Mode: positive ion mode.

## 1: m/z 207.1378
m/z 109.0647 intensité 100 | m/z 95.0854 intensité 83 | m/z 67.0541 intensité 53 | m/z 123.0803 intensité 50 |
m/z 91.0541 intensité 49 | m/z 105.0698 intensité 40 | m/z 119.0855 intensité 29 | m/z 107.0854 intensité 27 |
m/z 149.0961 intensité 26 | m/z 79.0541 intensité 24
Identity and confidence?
Ion formula C13H19O2+; adduct and structure open. Observed at 5.5 min. Energy setting: 60.
Fragment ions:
  m/z 149.0961 C10H13O+ (loss of C3H6O)
  m/z 123.0803 C8H11O+ (loss of C5H8O)
  m/z 119.0855 C9H11+ (loss of C4H8O2)
  m/z 109.0647 C7H9O+ (loss of C6H10O)
  m/z 107.0854 C8H11+
  m/z 105.0698 C8H9+
  m/z 95.0854 C7H11+
  m/z 91.0541 C7H7+
  m/z 79.0541 C6H7+
  m/z 67.0541 C5H7+
Chance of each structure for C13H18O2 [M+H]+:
  4-Oxo-b-ionone, CC(=O)C=CC1=C(C)C(=O)CCC1(C)C, p=0.07
  3,5,5-trimethyl-4-[(E)-3-oxobut-1-enyl]cyclohex-2-en-1-one, CC(=O)C=CC1C(C)=CC(=O)CC1(C)C, p=0.05
  something else, p=0.88

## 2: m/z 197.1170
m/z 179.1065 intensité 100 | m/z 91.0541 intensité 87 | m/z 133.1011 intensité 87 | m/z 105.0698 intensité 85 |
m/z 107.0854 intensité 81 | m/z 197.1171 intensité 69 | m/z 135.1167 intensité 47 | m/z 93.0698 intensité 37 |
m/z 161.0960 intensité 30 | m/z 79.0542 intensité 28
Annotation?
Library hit: Loliolide; C11H16O3; [M+H]+; CC1(C)CC(O)CC2(C)OC(=O)C=C12. Compound class: Organoheterocyclic compounds / Benzofurans. Observed at 5.0 min. Energy setting: 60.
Fragment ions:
  m/z 197.1171 precursor
  m/z 179.1065 C11H15O2+ (loss of H2O)
  m/z 161.0960 C11H13O+ (loss of 2 H2O)
  m/z 135.1167 C10H15+ (loss of CH2O3)
  m/z 133.1011 C10H13+ (loss of CH2O2 + H2O)
  m/z 107.0854 C8H11+ (loss of C3H6O3)
  m/z 105.0698 C8H9+ (loss of C3H8O3)
  m/z 93.0698 C7H9+
  m/z 91.0541 C7H7+
  m/z 79.0542 C6H7+

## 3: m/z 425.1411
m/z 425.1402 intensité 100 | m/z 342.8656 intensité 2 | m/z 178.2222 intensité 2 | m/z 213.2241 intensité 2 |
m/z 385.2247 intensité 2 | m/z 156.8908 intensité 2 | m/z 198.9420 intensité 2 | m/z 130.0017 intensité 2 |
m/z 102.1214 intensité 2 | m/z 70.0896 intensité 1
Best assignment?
Not annotated. Observed at 5.1 min. Energy setting: 60.

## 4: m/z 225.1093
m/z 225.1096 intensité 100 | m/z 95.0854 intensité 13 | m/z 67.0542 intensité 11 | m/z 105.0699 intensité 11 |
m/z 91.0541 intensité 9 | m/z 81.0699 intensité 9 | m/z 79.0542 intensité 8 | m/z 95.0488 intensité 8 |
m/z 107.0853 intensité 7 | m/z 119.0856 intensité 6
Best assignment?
Ion C10H18NaO4+, likely [M+Na]+ of C10H18O4; structure open. Observed at 5.3 min. Energy setting: 60.
Fragment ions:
  m/z 225.1096 precursor
  m/z 119.0856 C9H11+
  m/z 107.0853 C8H11+
  m/z 105.0699 C8H9+
  m/z 95.0854 C7H11+
  m/z 95.0488 C6H7O+
  m/z 91.0541 C7H7+
  m/z 81.0699 C6H9+
  m/z 79.0542 C6H7+
  m/z 67.0542 C5H7+

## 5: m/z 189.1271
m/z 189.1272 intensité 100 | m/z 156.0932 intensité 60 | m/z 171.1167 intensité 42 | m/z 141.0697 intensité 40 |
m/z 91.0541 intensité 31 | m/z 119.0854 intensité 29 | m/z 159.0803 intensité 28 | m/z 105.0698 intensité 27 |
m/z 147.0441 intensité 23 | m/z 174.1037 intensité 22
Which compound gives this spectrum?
Ion formula C13H17O+; adduct and structure open. May be an in-source fragment. Observed at 5.2 min. Energy setting: 60.
Fragment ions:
  m/z 189.1272 precursor
  m/z 174.1037 C12H14O+•
  m/z 171.1167 C13H15+ (loss of H2O)
  m/z 159.0803 C11H11O+ (loss of C2H6)
  m/z 156.0932 C12H12+•
  m/z 141.0697 C11H9+ (loss of C2H8O)
  m/z 119.0854 C9H11+ (loss of C4H6O)
  m/z 105.0698 C8H9+ (loss of C5H8O)
  m/z 91.0541 C7H7+ (loss of C6H10O)

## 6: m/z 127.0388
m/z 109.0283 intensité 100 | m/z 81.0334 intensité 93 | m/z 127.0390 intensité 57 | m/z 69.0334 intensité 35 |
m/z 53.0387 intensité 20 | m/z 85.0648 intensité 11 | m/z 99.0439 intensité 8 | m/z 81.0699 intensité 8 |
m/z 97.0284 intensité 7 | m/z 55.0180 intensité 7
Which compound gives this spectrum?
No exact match. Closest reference: 3,4-dihydroxyphenylglycol, OCC(O)c1ccc(O)c(O)c1 ([M+H-H2O]+ 153.0546), shifted by -26.0157 (-C2H2). 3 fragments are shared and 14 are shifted. Ion formula C6H7O3+. Treat the relationship as a lead only. Observed at 5.2 min. Energy setting: 60.
Fragment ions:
  m/z 127.0390 precursor
  m/z 109.0283 C6H5O2+ (loss of H2O)
  m/z 99.0439 C5H7O2+ (loss of CO)
  m/z 97.0284 C5H5O2+ (loss of CH2O)
  m/z 81.0334 C5H5O+ (loss of CH2O2)
  m/z 69.0334 C4H5O+ (loss of C2H2O2)
  m/z 53.0387 C4H5+ (loss of C2H2O3)

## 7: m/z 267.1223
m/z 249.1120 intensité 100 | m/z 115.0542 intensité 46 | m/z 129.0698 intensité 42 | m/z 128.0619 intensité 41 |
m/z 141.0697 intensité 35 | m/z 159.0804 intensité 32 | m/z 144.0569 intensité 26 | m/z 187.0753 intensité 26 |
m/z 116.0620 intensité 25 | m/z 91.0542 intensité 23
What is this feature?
Ion C14H19O5+, likely [M+H]+ of C14H18O5; structure open. Observed at 5.3 min. Energy setting: 60.
Fragment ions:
  m/z 249.1120 C14H17O4+ (loss of H2O)
  m/z 187.0753 C12H11O2+ (loss of C2H8O3)
  m/z 159.0804 C11H11O+
  m/z 144.0569 C10H8O+•
  m/z 141.0697 C11H9+
  m/z 129.0698 C10H9+
  m/z 128.0619 C10H8+•
  m/z 116.0620 C9H8+•
  m/z 115.0542 C9H7+
  m/z 91.0542 C7H7+

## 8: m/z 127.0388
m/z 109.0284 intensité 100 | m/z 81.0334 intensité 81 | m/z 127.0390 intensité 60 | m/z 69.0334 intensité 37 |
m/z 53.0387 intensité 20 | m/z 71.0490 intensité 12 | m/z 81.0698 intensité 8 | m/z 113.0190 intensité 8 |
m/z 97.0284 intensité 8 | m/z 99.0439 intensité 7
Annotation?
Ion formula C6H7O3+; adduct and structure open. Class: Organooxygen compounds. Observed at 4.9 min. Energy setting: 60.
Fragment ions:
  m/z 127.0390 precursor
  m/z 109.0284 C6H5O2+ (loss of H2O)
  m/z 99.0439 C5H7O2+ (loss of CO)
  m/z 97.0284 C5H5O2+ (loss of CH2O)
  m/z 81.0334 C5H5O+ (loss of CH2O2)
  m/z 71.0490 C4H7O+ (loss of C2O2)
  m/z 69.0334 C4H5O+ (loss of C2H2O2)
  m/z 53.0387 C4H5+ (loss of C2H2O3)

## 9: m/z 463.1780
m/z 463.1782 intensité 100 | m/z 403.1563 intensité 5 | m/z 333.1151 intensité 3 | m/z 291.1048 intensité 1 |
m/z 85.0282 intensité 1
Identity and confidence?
Ion C18H32NaO12+, likely [M+Na]+ of C18H32O12; structure open. Observed at 4.9 min. Energy setting: 60.
Fragment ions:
  m/z 463.1782 precursor
  m/z 403.1563 C16H28NaO10+ (loss of C2H4O2)
  m/z 333.1151 C12H22NaO9+
  m/z 291.1048 C10H20NaO8+
  m/z 85.0282 C4H5O2+

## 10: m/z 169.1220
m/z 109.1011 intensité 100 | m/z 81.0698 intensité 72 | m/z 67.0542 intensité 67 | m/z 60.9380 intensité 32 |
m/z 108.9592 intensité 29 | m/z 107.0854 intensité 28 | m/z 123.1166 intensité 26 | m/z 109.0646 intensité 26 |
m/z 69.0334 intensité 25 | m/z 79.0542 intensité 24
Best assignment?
Ion formula C10H17O2+; adduct and structure open. Observed at 5.2 min. Energy setting: 60.
Fragment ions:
  m/z 123.1166 C9H15+ (loss of CH2O2)
  m/z 109.1011 C8H13+ (loss of C2H4O2)
  m/z 109.0646 C7H9O+ (loss of C3H8O)
  m/z 107.0854 C8H11+ (loss of C2H6O2)
  m/z 81.0698 C6H9+ (loss of C4H8O2)
  m/z 79.0542 C6H7+ (loss of C4H10O2)
  m/z 69.0334 C4H5O+
  m/z 67.0542 C5H7+

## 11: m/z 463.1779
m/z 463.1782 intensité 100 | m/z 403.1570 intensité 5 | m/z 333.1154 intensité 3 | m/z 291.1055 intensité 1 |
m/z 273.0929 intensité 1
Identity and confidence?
Ion C18H32NaO12+, likely [M+Na]+ of C18H32O12; structure open. Observed at 5.0 min. Energy setting: 60.
Fragment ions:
  m/z 463.1782 precursor
  m/z 403.1570 C16H28NaO10+ (loss of C2H4O2)
  m/z 333.1154 C12H22NaO9+
  m/z 291.1055 C10H20NaO8+

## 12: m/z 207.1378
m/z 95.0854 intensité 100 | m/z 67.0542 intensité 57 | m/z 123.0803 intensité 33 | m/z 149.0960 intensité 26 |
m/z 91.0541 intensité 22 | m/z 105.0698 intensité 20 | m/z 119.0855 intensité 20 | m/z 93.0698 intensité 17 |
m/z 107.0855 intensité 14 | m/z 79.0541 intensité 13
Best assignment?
Ion formula C13H19O2+; adduct and structure open. May be an in-source fragment. Observed at 5.2 min. Energy setting: 60.
Fragment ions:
  m/z 149.0960 C10H13O+ (loss of C3H6O)
  m/z 123.0803 C8H11O+ (loss of C5H8O)
  m/z 119.0855 C9H11+ (loss of C4H8O2)
  m/z 107.0855 C8H11+
  m/z 105.0698 C8H9+
  m/z 95.0854 C7H11+
  m/z 93.0698 C7H9+
  m/z 91.0541 C7H7+
  m/z 79.0541 C6H7+
  m/z 67.0542 C5H7+

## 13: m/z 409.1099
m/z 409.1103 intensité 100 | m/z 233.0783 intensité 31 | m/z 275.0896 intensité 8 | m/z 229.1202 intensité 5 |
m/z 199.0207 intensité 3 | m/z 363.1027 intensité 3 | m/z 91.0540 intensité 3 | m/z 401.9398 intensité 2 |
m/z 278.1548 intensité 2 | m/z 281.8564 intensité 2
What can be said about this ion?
Ion C17H22NaO10+, likely [M+Na]+ of C17H22O10; structure open. Observed at 4.9 min. Energy setting: 60.
Fragment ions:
  m/z 409.1103 precursor
  m/z 275.0896 C13H16NaO5+
  m/z 233.0783 C11H14NaO4+
  m/z 229.1202 C13H18NaO2+
  m/z 199.0207 C6H8NaO6+
  m/z 91.0540 C7H7+

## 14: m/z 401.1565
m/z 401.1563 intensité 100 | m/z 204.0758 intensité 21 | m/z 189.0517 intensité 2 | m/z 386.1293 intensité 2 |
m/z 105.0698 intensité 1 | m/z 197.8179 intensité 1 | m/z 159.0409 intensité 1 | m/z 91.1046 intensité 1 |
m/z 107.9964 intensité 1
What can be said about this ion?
Ion C20H26NaO7+, likely [M+Na]+ of C20H26O7; structure open. Observed at 5.5 min. Energy setting: 60.
Fragment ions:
  m/z 401.1563 precursor
  m/z 204.0758 C10H13NaO3+•
  m/z 189.0517 C9H10NaO3+
  m/z 159.0409 C8H8NaO2+
  m/z 105.0698 C8H9+
Chance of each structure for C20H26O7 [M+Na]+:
  4,7,9,9'-Tetrahydroxy-3,3'-dimethoxy-8-O-4'-neolignan, COc1cc(C(O)C(CO)Oc2ccc(CCCO)cc2OC)ccc1O, p=0.48
  something else, p=0.52

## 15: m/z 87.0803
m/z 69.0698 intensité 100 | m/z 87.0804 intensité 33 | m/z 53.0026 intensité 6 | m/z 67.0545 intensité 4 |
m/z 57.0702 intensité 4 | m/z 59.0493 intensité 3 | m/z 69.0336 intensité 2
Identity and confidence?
Ion C5H11O+, likely [M+H]+ of C5H10O; structure open. Observed at 5.0 min. Energy setting: 60.
Fragment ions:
  m/z 87.0804 precursor
  m/z 69.0698 C5H9+ (loss of H2O)
  m/z 57.0702 C4H9+ (loss of CH2O)
Chance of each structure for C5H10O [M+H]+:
  Cyclopentanol, OC1CCCC1, p=0.25
  2-Methyltetrahydrofuran, CC1CCCO1, p=0.05
  Isoprenol, C=C(C)CCO, p=0.04
  Tetrahydropyran, C1CCOCC1, p=0.03
  something else, p=0.63

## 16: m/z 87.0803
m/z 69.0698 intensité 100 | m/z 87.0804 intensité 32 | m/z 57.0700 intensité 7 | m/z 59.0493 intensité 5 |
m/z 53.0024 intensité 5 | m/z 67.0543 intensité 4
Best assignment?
Ion C5H11O+, likely [M+H]+ of C5H10O; structure open. Observed at 5.3 min. Energy setting: 60.
Fragment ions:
  m/z 87.0804 precursor
  m/z 69.0698 C5H9+ (loss of H2O)
  m/z 59.0493 C3H7O+ (loss of C2H4)
  m/z 57.0700 C4H9+ (loss of CH2O)
Chance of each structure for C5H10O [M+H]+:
  Cyclopentanol, OC1CCCC1, p=0.25
  2-Methyltetrahydrofuran, CC1CCCO1, p=0.05
  Isoprenol, C=C(C)CCO, p=0.04
  Tetrahydropyran, C1CCOCC1, p=0.03
  something else, p=0.63

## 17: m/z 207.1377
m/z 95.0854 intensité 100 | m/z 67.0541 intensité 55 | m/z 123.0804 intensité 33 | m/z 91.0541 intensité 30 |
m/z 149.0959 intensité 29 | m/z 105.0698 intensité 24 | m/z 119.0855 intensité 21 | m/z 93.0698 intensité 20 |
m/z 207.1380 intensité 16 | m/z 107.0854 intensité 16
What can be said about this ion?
Ion formula C13H19O2+; adduct and structure open. May be an in-source fragment. Observed at 4.9 min. Energy setting: 60.
Fragment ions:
  m/z 207.1380 precursor
  m/z 149.0959 C10H13O+ (loss of C3H6O)
  m/z 123.0804 C8H11O+ (loss of C5H8O)
  m/z 119.0855 C9H11+ (loss of C4H8O2)
  m/z 107.0854 C8H11+
  m/z 105.0698 C8H9+
  m/z 95.0854 C7H11+
  m/z 93.0698 C7H9+
  m/z 91.0541 C7H7+
  m/z 67.0541 C5H7+

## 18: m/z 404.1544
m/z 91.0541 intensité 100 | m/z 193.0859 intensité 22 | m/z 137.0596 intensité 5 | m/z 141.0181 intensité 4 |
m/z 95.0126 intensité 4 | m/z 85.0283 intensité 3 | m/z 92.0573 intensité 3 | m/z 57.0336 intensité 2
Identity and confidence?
Ion C17H26NO10+, likely [M+NH4]+ of C17H22O10; structure open. Class: Organooxygen compounds. Observed at 4.9 min. Energy setting: 60.
Fragment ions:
  m/z 193.0859 C11H13O3+
  m/z 141.0181 C6H5O4+
  m/z 137.0596 C8H9O2+
  m/z 91.0541 C7H7+

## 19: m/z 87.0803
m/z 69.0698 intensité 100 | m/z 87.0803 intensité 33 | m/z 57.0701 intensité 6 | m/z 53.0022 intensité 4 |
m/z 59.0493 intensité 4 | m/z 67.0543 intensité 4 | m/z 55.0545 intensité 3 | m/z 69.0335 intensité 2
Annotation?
Ion C5H11O+, likely [M+H]+ of C5H10O; structure open. Observed at 5.5 min. Energy setting: 60.
Fragment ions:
  m/z 87.0803 precursor
  m/z 69.0698 C5H9+ (loss of H2O)
  m/z 57.0701 C4H9+ (loss of CH2O)
Chance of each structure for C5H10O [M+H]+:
  Cyclopentanol, OC1CCCC1, p=0.25
  2-Methyltetrahydrofuran, CC1CCCO1, p=0.05
  Isoprenol, C=C(C)CCO, p=0.04
  Tetrahydropyran, C1CCOCC1, p=0.03
  something else, p=0.63

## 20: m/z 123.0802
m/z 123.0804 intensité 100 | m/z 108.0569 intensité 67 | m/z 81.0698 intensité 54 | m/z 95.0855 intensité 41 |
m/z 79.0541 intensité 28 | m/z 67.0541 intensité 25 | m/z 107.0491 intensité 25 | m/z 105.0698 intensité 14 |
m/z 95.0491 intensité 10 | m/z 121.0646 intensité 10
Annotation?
Ion formula C8H11O+; adduct and structure open. Class: Phenols. Observed at 5.4 min. Energy setting: 60.
Fragment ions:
  m/z 123.0804 precursor
  m/z 108.0569 C7H8O+•
  m/z 107.0491 C7H7O+ (loss of CH4)
  m/z 105.0698 C8H9+ (loss of H2O)
  m/z 95.0855 C7H11+ (loss of CO)
  m/z 95.0491 C6H7O+ (loss of C2H4)
  m/z 81.0698 C6H9+ (loss of C2H2O)
  m/z 79.0541 C6H7+ (loss of C2H4O)
  m/z 67.0541 C5H7+ (loss of C3H4O)

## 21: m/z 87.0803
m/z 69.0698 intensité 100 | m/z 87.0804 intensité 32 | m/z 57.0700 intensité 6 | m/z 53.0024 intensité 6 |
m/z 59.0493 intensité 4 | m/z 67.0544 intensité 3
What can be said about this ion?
Ion C5H11O+, likely [M+H]+ of C5H10O; structure open. Observed at 4.9 min. Energy setting: 60.
Fragment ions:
  m/z 87.0804 precursor
  m/z 69.0698 C5H9+ (loss of H2O)
  m/z 57.0700 C4H9+ (loss of CH2O)
Chance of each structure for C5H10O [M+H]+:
  Cyclopentanol, OC1CCCC1, p=0.25
  2-Methyltetrahydrofuran, CC1CCCO1, p=0.05
  Isoprenol, C=C(C)CCO, p=0.04
  Tetrahydropyran, C1CCOCC1, p=0.03
  something else, p=0.63

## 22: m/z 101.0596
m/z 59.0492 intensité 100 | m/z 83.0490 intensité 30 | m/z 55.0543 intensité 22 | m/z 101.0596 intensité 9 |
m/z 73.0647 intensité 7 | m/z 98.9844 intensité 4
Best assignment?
Ion formula C5H9O2+; adduct and structure open. Observed at 5.5 min. Energy setting: 60.
Fragment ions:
  m/z 101.0596 precursor
  m/z 83.0490 C5H7O+ (loss of H2O)
  m/z 73.0647 C4H9O+ (loss of CO)
  m/z 59.0492 C3H7O+ (loss of C2H2O)
  m/z 55.0543 C4H7+ (loss of CH2O2)
Chance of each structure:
  3-hydroxyisovaleric acid, CC(C)(O)CC(=O)O as [M+H-H2O]+, p=0.30
  Acetylacetone, CC(=O)CC(C)=O as [M+H]+, p=0.07
  CCC(=O)C(C)=O as [M+H]+, p=0.04
  5-valerolactone, O=C1CCCCO1 as [M+H]+, p=0.03
  something else, p=0.56

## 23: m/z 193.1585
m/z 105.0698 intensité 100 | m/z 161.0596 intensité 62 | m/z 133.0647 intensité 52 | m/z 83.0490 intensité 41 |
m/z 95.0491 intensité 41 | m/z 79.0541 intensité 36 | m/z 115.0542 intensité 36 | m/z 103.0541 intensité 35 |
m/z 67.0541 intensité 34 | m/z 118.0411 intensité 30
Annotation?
Ion formula C13H21O+; adduct and structure open. Observed at 5.1 min. Energy setting: 60.
Fragment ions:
  m/z 105.0698 C8H9+ (loss of C5H12O)
  m/z 103.0541 C8H7+ (loss of C5H14O)
  m/z 95.0491 C6H7O+ (loss of C7H14)
  m/z 83.0490 C5H7O+
  m/z 79.0541 C6H7+
  m/z 67.0541 C5H7+
Chance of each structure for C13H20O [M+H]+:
  Cycloionone, CC1=CC=C2C(C)(C)CCCC2(C)O1, p=0.10
  Vitispirane, C=C1C=CCC(C)(C)C12CCC(C)O2, p=0.07
  1,4,4,7a-tetramethyl-2,4,5,7a-tetrahydro-1H-inden-2-ol, CC1C(O)C=C2C(C)(C)CC=CC21C, p=0.06
  C=C1C(=O)CCC2C1CCCC2(C)C, p=0.03
  something else, p=0.74

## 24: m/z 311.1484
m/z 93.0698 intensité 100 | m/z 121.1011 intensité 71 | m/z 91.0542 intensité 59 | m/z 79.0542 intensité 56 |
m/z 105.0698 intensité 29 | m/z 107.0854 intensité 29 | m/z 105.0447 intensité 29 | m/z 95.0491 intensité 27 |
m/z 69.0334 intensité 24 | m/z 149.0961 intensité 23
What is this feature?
Ion formula C16H23O6+; adduct and structure open. Observed at 5.4 min. Energy setting: 60.
Fragment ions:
  m/z 149.0961 C10H13O+
  m/z 121.1011 C9H13+
  m/z 107.0854 C8H11+
  m/z 105.0698 C8H9+
  m/z 95.0491 C6H7O+
  m/z 93.0698 C7H9+
  m/z 91.0542 C7H7+
  m/z 79.0542 C6H7+
  m/z 69.0334 C4H5O+

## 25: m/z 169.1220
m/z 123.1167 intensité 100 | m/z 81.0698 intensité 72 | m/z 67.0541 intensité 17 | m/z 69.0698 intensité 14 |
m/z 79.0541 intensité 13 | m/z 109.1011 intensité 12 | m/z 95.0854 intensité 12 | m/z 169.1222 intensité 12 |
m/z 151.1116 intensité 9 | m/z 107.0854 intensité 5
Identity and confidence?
Ion formula C10H17O2+; adduct and structure open. Observed at 5.4 min. Energy setting: 60.
Fragment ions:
  m/z 169.1222 precursor
  m/z 151.1116 C10H15O+ (loss of H2O)
  m/z 123.1167 C9H15+ (loss of CH2O2)
  m/z 109.1011 C8H13+ (loss of C2H4O2)
  m/z 107.0854 C8H11+ (loss of C2H6O2)
  m/z 95.0854 C7H11+ (loss of C3H6O2)
  m/z 81.0698 C6H9+ (loss of C4H8O2)
  m/z 79.0541 C6H7+ (loss of C4H10O2)
  m/z 69.0698 C5H9+
  m/z 67.0541 C5H7+

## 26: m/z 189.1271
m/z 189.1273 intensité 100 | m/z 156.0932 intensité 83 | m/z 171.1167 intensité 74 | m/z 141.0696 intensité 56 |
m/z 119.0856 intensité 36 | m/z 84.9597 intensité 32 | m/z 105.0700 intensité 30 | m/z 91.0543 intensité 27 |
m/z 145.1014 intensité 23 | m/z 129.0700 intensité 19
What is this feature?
Ion formula C13H17O+; adduct and structure open. Observed at 4.9 min. Energy setting: 60.
Fragment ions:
  m/z 189.1273 precursor
  m/z 171.1167 C13H15+ (loss of H2O)
  m/z 156.0932 C12H12+•
  m/z 145.1014 C11H13+ (loss of C2H4O)
  m/z 141.0696 C11H9+ (loss of C2H8O)
  m/z 129.0700 C10H9+ (loss of C3H8O)
  m/z 119.0856 C9H11+ (loss of C4H6O)
  m/z 105.0700 C8H9+ (loss of C5H8O)
  m/z 91.0543 C7H7+ (loss of C6H10O)

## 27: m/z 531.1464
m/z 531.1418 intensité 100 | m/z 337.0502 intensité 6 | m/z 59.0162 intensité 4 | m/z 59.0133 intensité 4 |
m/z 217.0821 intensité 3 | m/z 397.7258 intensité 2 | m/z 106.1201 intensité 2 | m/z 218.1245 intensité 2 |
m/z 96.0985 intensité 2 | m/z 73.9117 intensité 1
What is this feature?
Unassigned. Observed at 5.2 min. Energy setting: 60.

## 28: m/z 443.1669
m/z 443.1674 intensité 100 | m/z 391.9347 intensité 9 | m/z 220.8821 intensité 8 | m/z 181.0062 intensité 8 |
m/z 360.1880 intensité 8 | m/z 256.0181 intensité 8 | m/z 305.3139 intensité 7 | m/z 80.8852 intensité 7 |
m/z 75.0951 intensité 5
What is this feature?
Unknown. Observed at 5.1 min. Energy setting: 60.

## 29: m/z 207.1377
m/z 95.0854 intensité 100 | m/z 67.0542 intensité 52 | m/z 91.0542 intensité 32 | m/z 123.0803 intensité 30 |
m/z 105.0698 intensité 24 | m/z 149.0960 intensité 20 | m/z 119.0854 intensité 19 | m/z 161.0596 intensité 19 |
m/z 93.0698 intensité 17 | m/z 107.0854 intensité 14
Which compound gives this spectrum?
Ion formula C13H19O2+; adduct and structure open. Observed at 5.3 min. Energy setting: 60.
Fragment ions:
  m/z 149.0960 C10H13O+ (loss of C3H6O)
  m/z 123.0803 C8H11O+ (loss of C5H8O)
  m/z 119.0854 C9H11+ (loss of C4H8O2)
  m/z 107.0854 C8H11+
  m/z 105.0698 C8H9+
  m/z 95.0854 C7H11+
  m/z 93.0698 C7H9+
  m/z 91.0542 C7H7+
  m/z 67.0542 C5H7+
Chance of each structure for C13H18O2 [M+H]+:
  4-Oxo-b-ionone, CC(=O)C=CC1=C(C)C(=O)CCC1(C)C, p=0.08
  3,5,5-trimethyl-4-[(E)-3-oxobut-1-enyl]cyclohex-2-en-1-one, CC(=O)C=CC1C(C)=CC(=O)CC1(C)C, p=0.05
  something else, p=0.87

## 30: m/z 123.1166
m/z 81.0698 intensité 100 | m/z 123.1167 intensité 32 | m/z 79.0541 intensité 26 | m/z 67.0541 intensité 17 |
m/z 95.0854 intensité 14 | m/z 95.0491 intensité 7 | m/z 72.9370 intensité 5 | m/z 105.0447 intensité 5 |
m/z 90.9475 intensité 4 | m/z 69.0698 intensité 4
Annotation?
Ion formula C9H15+; adduct and structure open. May be an in-source fragment. Observed at 4.8 min. Energy setting: 60.
Fragment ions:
  m/z 123.1167 precursor
  m/z 95.0854 C7H11+ (loss of C2H4)
  m/z 81.0698 C6H9+ (loss of C3H6)
  m/z 79.0541 C6H7+ (loss of C3H8)
  m/z 67.0541 C5H7+ (loss of C4H8)

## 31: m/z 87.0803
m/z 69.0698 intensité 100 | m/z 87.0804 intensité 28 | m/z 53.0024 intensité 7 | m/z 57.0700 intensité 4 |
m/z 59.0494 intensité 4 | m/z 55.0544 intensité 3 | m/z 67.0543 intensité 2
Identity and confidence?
Ion C5H11O+, likely [M+H]+ of C5H10O; structure open. Observed at 5.2 min. Energy setting: 60.
Fragment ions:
  m/z 87.0804 precursor
  m/z 69.0698 C5H9+ (loss of H2O)
Chance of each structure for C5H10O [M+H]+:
  Cyclopentanol, OC1CCCC1, p=0.25
  2-Methyltetrahydrofuran, CC1CCCO1, p=0.05
  Isoprenol, C=C(C)CCO, p=0.04
  Tetrahydropyran, C1CCOCC1, p=0.03
  something else, p=0.63

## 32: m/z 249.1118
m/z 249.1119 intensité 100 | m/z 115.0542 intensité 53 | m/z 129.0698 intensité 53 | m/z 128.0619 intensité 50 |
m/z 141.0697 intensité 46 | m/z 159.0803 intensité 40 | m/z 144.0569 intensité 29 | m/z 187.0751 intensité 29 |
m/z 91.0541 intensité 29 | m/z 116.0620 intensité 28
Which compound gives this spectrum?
Ion formula C14H17O4+; adduct and structure open. Observed at 5.2 min. Energy setting: 60.
Fragment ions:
  m/z 249.1119 precursor
  m/z 187.0751 C12H11O2+ (loss of C2H6O2)
  m/z 159.0803 C11H11O+ (loss of C3H6O3)
  m/z 144.0569 C10H8O+•
  m/z 141.0697 C11H9+
  m/z 129.0698 C10H9+
  m/z 128.0619 C10H8+•
  m/z 116.0620 C9H8+•
  m/z 115.0542 C9H7+
  m/z 91.0541 C7H7+

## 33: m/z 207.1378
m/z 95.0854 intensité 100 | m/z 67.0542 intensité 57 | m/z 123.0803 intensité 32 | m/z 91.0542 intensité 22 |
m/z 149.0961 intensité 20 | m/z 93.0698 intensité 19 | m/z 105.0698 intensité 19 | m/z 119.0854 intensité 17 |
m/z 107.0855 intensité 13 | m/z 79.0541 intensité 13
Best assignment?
Ion formula C13H19O2+; adduct and structure open. Observed at 5.1 min. Energy setting: 60.
Fragment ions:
  m/z 149.0961 C10H13O+ (loss of C3H6O)
  m/z 123.0803 C8H11O+ (loss of C5H8O)
  m/z 119.0854 C9H11+ (loss of C4H8O2)
  m/z 107.0855 C8H11+
  m/z 105.0698 C8H9+
  m/z 95.0854 C7H11+
  m/z 93.0698 C7H9+
  m/z 91.0542 C7H7+
  m/z 79.0541 C6H7+
  m/z 67.0542 C5H7+

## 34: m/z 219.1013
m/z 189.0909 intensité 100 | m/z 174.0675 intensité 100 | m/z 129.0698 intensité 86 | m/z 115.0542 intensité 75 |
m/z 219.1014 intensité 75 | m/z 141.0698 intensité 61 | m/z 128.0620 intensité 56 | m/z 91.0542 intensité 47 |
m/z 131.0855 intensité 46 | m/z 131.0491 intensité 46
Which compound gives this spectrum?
Ion formula C13H15O3+; adduct and structure open. Observed at 5.4 min. Energy setting: 60.
Fragment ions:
  m/z 219.1014 precursor
  m/z 189.0909 C12H13O2+ (loss of CH2O)
  m/z 174.0675 C11H10O2+•
  m/z 141.0698 C11H9+ (loss of C2H6O3)
  m/z 131.0855 C10H11+ (loss of C3H4O3)
  m/z 131.0491 C9H7O+ (loss of C4H8O2)
  m/z 129.0698 C10H9+ (loss of C3H6O3)
  m/z 128.0620 C10H8+•
  m/z 115.0542 C9H7+
  m/z 91.0542 C7H7+

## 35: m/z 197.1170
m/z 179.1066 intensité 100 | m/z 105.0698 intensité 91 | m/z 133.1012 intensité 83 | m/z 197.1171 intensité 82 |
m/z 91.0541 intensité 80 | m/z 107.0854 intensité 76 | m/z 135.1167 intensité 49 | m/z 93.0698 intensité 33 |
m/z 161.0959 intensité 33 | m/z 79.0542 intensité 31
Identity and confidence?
[M+H]+, C11H16O3, CC1(C)CC(O)CC2(C)OC(=O)C=C12, Loliolide [level 2]. Compound class: Organoheterocyclic compounds > Benzofurans. Observed at 5.4 min. Energy setting: 60.
Fragment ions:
  m/z 197.1171 precursor
  m/z 179.1066 C11H15O2+ (loss of H2O)
  m/z 161.0959 C11H13O+ (loss of 2 H2O)
  m/z 135.1167 C10H15+ (loss of CH2O3)
  m/z 133.1012 C10H13+ (loss of CH2O2 + H2O)
  m/z 107.0854 C8H11+ (loss of C3H6O3)
  m/z 105.0698 C8H9+ (loss of C3H8O3)
  m/z 93.0698 C7H9+
  m/z 91.0541 C7H7+
  m/z 79.0542 C6H7+

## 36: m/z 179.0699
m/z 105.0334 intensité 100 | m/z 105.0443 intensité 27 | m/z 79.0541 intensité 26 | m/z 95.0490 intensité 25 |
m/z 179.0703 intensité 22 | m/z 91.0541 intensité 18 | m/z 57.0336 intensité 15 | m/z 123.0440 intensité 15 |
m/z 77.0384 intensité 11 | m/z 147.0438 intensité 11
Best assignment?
Ion formula C10H11O3+; adduct and structure open. Class: Benzene and substituted derivatives. Observed at 5.2 min. Energy setting: 60.
Fragment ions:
  m/z 179.0703 precursor
  m/z 147.0438 C9H7O2+ (loss of CH4O)
  m/z 123.0440 C7H7O2+ (loss of C3H4O)
  m/z 105.0334 C7H5O+ (loss of C3H6O2)
  m/z 95.0490 C6H7O+ (loss of C4H4O2)
  m/z 91.0541 C7H7+ (loss of C3H4O3)
  m/z 79.0541 C6H7+
  m/z 77.0384 C6H5+
  m/z 57.0336 C3H5O+

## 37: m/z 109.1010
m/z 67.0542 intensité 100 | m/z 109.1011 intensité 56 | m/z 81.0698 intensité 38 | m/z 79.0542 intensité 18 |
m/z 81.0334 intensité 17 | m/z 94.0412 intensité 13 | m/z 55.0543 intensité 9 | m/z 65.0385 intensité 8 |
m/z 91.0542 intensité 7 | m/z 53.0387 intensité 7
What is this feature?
Ion formula C8H13+; adduct and structure open. May be an in-source fragment. Observed at 4.8 min. Energy setting: 60.
Fragment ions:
  m/z 109.1011 precursor
  m/z 81.0698 C6H9+ (loss of C2H4)
  m/z 79.0542 C6H7+ (loss of C2H6)
  m/z 67.0542 C5H7+ (loss of C3H6)
  m/z 65.0385 C5H5+ (loss of C3H8)
  m/z 55.0543 C4H7+ (loss of C4H6)
  m/z 53.0387 C4H5+ (loss of C4H8)

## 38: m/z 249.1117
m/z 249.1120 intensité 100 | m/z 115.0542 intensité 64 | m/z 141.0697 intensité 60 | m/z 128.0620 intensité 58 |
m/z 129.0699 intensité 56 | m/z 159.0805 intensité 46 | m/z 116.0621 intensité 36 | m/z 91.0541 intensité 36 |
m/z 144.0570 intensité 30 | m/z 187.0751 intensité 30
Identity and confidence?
Ion formula C14H17O4+; adduct and structure open. Observed at 5.1 min. Energy setting: 60.
Fragment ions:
  m/z 249.1120 precursor
  m/z 187.0751 C12H11O2+ (loss of C2H6O2)
  m/z 159.0805 C11H11O+ (loss of C3H6O3)
  m/z 144.0570 C10H8O+•
  m/z 141.0697 C11H9+
  m/z 129.0699 C10H9+
  m/z 128.0620 C10H8+•
  m/z 116.0621 C9H8+•
  m/z 115.0542 C9H7+
  m/z 91.0541 C7H7+

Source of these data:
Organism or sample type: Quercus ilex
Acquired on: Thermo Q Exactive Orbitrap
Method: positive mode
Time: day 12
Treatment: combined stress (P. cinnamomi inoculation plus drought)
Material: leaf
Sample: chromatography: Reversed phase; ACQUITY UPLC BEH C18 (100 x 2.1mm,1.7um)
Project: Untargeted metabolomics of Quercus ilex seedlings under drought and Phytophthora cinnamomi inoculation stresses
